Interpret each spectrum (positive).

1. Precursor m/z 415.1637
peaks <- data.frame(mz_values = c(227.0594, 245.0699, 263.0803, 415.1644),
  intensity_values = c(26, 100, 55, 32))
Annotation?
Formula only (level 4): ion C18H20FN8O3+; adduct uncertain. Observed at 170 s.

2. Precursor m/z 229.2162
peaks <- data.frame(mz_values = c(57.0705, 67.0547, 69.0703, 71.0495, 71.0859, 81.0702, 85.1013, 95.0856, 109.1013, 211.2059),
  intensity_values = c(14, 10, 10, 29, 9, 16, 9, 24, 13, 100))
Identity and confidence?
The ion is C14H29O2+. (p = 1.00). Observed at 315 s.
Fragment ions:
57.0705: C4H9+ loss of C10H20O2
67.0547: C5H7+ loss of C9H22O2
69.0703: C5H9+ loss of C9H20O2
71.0495: C4H7O+ loss of C10H22O
71.0859: C5H11+ loss of C9H18O2
81.0702: C6H9+ loss of C8H20O2
85.1013: C6H13+ loss of C8H16O2
95.0856: C7H11+ loss of C7H18O2
109.1013: C8H13+ loss of C6H16O2
211.2059: C14H27O+ loss of H2O

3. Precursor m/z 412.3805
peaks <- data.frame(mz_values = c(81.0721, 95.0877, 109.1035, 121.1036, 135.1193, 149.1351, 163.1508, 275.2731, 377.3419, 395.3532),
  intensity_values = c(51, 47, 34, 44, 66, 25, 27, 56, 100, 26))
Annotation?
Unknown. Observed at 355 s.

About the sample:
Source: Homo sapiens
Acquired on: Q Exactive
Study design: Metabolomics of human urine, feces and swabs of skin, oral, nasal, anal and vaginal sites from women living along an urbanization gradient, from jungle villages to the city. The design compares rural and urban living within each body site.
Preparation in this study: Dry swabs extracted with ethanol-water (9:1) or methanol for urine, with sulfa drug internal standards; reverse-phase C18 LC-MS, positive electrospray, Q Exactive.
Sample metadata: clinical group: healthy; method: C18 positive ESI, Q Exactive; material: oral cavity; extract: ethanol-water (9:1)
Dataset: Amerindians UrbanizationGradient
